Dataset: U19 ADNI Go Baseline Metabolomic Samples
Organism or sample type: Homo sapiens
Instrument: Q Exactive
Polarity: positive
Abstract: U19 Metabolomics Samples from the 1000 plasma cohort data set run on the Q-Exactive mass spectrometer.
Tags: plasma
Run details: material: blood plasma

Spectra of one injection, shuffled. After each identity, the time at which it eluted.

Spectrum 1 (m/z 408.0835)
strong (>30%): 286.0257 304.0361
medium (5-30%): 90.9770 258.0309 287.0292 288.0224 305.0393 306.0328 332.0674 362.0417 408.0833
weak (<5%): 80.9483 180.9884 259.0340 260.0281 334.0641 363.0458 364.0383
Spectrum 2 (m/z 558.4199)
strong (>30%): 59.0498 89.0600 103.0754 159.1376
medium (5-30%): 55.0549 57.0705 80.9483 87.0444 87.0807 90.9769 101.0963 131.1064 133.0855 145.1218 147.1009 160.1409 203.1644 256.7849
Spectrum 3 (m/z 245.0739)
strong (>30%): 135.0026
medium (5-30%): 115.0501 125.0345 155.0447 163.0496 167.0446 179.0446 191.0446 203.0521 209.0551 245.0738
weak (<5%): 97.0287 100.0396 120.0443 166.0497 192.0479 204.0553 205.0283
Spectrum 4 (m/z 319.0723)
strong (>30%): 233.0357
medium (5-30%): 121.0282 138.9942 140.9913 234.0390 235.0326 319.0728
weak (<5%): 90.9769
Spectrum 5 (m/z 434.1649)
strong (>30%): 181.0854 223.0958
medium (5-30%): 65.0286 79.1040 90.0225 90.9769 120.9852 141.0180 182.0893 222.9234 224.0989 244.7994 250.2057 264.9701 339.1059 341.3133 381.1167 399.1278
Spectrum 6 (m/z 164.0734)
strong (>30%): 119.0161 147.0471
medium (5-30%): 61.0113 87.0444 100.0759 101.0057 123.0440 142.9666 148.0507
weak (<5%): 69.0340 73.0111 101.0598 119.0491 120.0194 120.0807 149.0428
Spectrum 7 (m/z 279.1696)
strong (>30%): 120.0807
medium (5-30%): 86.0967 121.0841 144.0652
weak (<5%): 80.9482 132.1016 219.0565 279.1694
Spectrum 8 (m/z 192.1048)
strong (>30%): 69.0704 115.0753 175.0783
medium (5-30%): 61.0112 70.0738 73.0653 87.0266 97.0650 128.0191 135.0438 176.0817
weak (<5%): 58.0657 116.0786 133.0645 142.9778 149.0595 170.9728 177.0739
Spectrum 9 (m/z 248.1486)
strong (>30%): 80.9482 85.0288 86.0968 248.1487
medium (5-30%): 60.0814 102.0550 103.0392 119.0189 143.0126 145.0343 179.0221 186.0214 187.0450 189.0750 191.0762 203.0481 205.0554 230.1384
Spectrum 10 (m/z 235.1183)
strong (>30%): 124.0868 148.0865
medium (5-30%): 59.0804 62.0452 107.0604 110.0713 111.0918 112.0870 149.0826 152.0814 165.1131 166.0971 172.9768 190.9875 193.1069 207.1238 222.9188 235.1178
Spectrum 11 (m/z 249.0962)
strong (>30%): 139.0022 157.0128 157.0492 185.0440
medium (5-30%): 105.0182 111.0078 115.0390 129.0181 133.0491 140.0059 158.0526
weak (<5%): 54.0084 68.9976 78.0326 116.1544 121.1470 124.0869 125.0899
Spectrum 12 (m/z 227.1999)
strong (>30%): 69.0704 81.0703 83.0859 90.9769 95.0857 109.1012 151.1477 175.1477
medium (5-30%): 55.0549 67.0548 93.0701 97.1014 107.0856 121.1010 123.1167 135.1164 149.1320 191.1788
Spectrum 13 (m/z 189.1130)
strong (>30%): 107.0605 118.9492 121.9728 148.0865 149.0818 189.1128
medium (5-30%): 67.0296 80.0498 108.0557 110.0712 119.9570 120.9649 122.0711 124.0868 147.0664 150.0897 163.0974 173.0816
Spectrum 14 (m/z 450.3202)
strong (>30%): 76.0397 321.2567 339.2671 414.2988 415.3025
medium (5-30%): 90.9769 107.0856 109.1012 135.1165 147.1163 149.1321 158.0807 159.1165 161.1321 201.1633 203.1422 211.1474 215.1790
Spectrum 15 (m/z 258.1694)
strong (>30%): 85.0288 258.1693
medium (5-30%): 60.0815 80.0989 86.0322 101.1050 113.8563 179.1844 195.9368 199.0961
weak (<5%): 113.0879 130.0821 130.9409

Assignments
1 (408.0835): Likely formula C19H18ClNO7 ([M+H]+, ion C19H19ClNO7+). Class: Benzene and substituted derivatives. tR 3.3 min.
Candidates for C19H18ClNO7 [M+H]+, with the chance of each: CCOC(=O)c1c(COCC(=O)O)nc(C)c(C(=O)O)c1-c1ccccc1Cl, p=49%; CCOC(=O)c1c(C)nc(CO)c(C(=O)OCC(=O)O)c1-c1ccccc1Cl (in silico), p=3%; other, p=48%
Peak formulas, by exact mass: 258.0309 C14H9ClNO2+; 286.0257 C15H9ClNO3+; 304.0361 C15H11ClNO4+; 332.0674 C17H15ClNO4+; 362.0417 C17H13ClNO6+; 408.0833 C19H19ClNO7+ precursor
2 (558.4199): Likely formula C27H56O10 ([M+NH4]+, ion C27H60NO10+). Class: Organooxygen compounds. tR 4.6 min.
Peak formulas, by exact mass: 55.0549 C4H7+; 57.0705 C4H9+; 59.0498 C3H7O+; 87.0444 C4H7O2+; 87.0807 C5H11O+; 89.0600 C4H9O2+; 101.0963 C6H13O+; 103.0754 C5H11O2+; 131.1064 C7H15O2+; 133.0855 C6H13O3+; 145.1218 C8H17O2+; 147.1009 C7H15O3+; 159.1376 C9H19O2+; 203.1644 C11H23O3+
3 (245.0739): Likely formula C7H14N2O6 ([M+Na]+, ion C7H14N2NaO6+). Class: Organooxygen compounds. This ion alone may not settle the call. (p = 0.93). tR 0.3 min.
Peak formulas, by exact mass: 115.0501 C4H7N2O2+; 125.0345 C5H5N2O2+; 135.0026 C2H3N2O5+; 155.0447 C6H7N2O3+; 167.0446 C7H7N2O3+; 203.0521 C6H12NaO6+; 245.0738 C7H14N2NaO6+ precursor
4 (319.0723): Fenofibric acid, C17H15ClO4, [M+H]+, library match (level 2). SMILES c1(Cl)ccc(C(=O)c2ccc(OC(C)(C)C(=O)O)cc2)cc1. Belongs to Benzenoids > Benzene and substituted derivatives. tR 4.8 min.
Peak formulas, by exact mass: 121.0282 C7H5O2+; 138.9942 C7H4ClO+ (piece *C(=O)c1ccc(Cl)cc1); 233.0357 C13H10ClO2+ (piece *Oc1ccc(C(=O)c2ccc(Cl)cc2)cc1); 319.0728 C17H16ClO4+ precursor
5 (434.1649): Likely formula C18H24O11 ([M+NH4]+, ion C18H28NO11+). (p = 0.96). tR 3.5 min.
Peak formulas, by exact mass: 141.0180 C6H5O4+; 181.0854 C10H13O3+; 223.0958 C12H15O4+; 381.1167 C18H21O9+; 399.1278 C18H23O10+
6 (164.0734): Composition C6H14NO2S+; not identified further. Class: Carboxylic acids and derivatives. (p = 1.00). tR 0.4 min.
Peak formulas, by exact mass: 61.0113 C2H5S+; 87.0444 C4H7O2+; 100.0759 C5H10NO+; 101.0057 C4H5OS+; 119.0161 C4H7O2S+; 147.0471 C6H11O2S+
7 (279.1696): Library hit: H-Phe-Leu-OH; C15H22N2O3; [M+H]+; CC(C)CC(NC(=O)C(N)Cc1ccccc1)C(=O)O. Ambiguous: Phenylalanylisoleucine (CCC(C)C(NC(=O)C(N)Cc1ccccc1)C(=O)O) fits too. Compound class: Organic acids and derivatives > Carboxylic acids and derivatives. tR 2.6 min.
Peak formulas, by exact mass: 86.0967 C5H12N+; 120.0807 C8H10N+; 132.1016 C6H14NO2+; 279.1694 C15H23N2O3+ precursor
8 (192.1048): Composition C8H18NO2S+; not identified further. (p = 1.00). tR 2.0 min.
Peak formulas, by exact mass: 58.0657 C3H8N+; 61.0112 C2H5S+; 69.0704 C5H9+; 73.0653 C4H9O+; 87.0266 C4H7S+; 97.0650 C6H9O+; 115.0753 C6H11O2+; 175.0783 C8H15O2S+
9 (248.1486): acylcarnitine; CAR 4:0;O; C11H21NO5; [M+H]+. tR 0.3 min.
Peak formulas, by exact mass: 60.0814 C3H10N+; 85.0288 C4H5O2+; 86.0968 C5H12N+; 102.0550 C4H8NO2+; 103.0392 C4H7O3+; 189.0750 C8H13O5+; 230.1384 C11H20NO4+; 248.1487 C11H22NO5+ precursor
10 (235.1183): Tentative composition C11H15N4O2+. tR 8.2 min.
Peak formulas, by exact mass: 107.0604 C6H7N2+; 110.0713 C5H8N3+; 111.0918 C6H11N2+; 112.0870 C5H10N3+; 124.0868 C6H10N3+; 148.0865 C8H10N3+; 149.0826 C7H9N4+; 152.0814 C7H10N3O+; 165.1131 C8H13N4+; 166.0971 C8H12N3O+; 207.1238 C10H15N4O+; 235.1178 C11H15N4O2+ precursor
11 (249.0962): Likely formula C10H16O7 ([M+H]+, ion C10H17O7+). Class: Carboxylic acids and derivatives. tR 2.6 min.
Candidates for C10H16O7 [M+H]+, with the chance of each: 5-ethoxy-3-ethoxycarbonyl-3-hydroxy-5-oxopentanoic acid, CCOC(=O)CC(O)(CC(=O)O)C(=O)OCC, p=30%; CCOC(=O)CC(O)(CC(=O)OCC)C(=O)O, p=29%; 2-ethoxy-2-(2-ethoxy-2-oxoethyl)butanedioic acid, CCOC(=O)CC(CC(=O)O)(OCC)C(=O)O, p=5%; other, p=36%
Peak formulas, by exact mass: 105.0182 C3H5O4+; 111.0078 C5H3O3+; 115.0390 C5H7O3+; 129.0181 C5H5O4+; 133.0491 C5H9O4+; 157.0492 C7H9O4+; 185.0440 C8H9O5+
12 (227.1999): Likely formula C14H26O2 ([M+H]+, ion C14H27O2+). (p = 0.99). tR 4.8 min.
Peak formulas, by exact mass: 55.0549 C4H7+; 67.0548 C5H7+; 69.0704 C5H9+; 81.0703 C6H9+; 83.0859 C6H11+; 93.0701 C7H9+; 95.0857 C7H11+; 97.1014 C7H13+; 107.0856 C8H11+; 109.1012 C8H13+; 121.1010 C9H13+; 123.1167 C9H15+; 149.1320 C11H17+; 151.1477 C11H19+; 175.1477 C13H19+; 191.1788 C14H23+
13 (189.1130): Composition C10H13N4+; not identified further. (p = 0.94). tR 7.5 min.
Peak formulas, by exact mass: 67.0296 C3H3N2+; 80.0498 C5H6N+; 107.0605 C6H7N2+; 108.0557 C5H6N3+; 110.0712 C5H8N3+; 122.0711 C6H8N3+; 124.0868 C6H10N3+; 147.0664 C7H7N4+; 148.0865 C8H10N3+; 149.0818 C7H9N4+; 150.0897 C7H10N4+•; 163.0974 C8H11N4+; 173.0816 C9H9N4+; 189.1128 C10H13N4+ precursor
14 (450.3202): C26H43NO5, [M+H]+: Glycoursodeoxycholic acid or an isomer (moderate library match). CC(CCC(=O)NCC(=O)O)C1CCC2C3C(O)CC4CC(O)CCC4(C)C3CCC12C The isomer glycodeoxycholic acid (CC(CCC(=O)NCC(=O)O)C1CCC2C3CCC4CC(O)CCC4(C)C3CC(O)C12C) fits about as well. Belongs to Lipids and lipid-like molecules > Steroids and steroid derivatives. tR 4.4 min.
Peak formulas, by exact mass: 76.0397 C2H6NO2+; 107.0856 C8H11+; 109.1012 C8H13+; 135.1165 C10H15+; 147.1163 C11H15+; 149.1321 C11H17+; 158.0807 C7H12NO3+; 159.1165 C12H15+; 161.1321 C12H17+; 201.1633 C15H21+; 211.1474 C16H19+; 215.1790 C16H23+; 321.2567 C24H33+; 339.2671 C24H35O+; 414.2988 C26H40NO3+
15 (258.1694): acylcarnitine; CAR 6:1; C13H23NO4; [M+H]+. tR 2.1 min.
Peak formulas, by exact mass: 60.0815 C3H10N+; 85.0288 C4H5O2+; 199.0961 C10H15O4+; 258.1693 C13H24NO4+ precursor
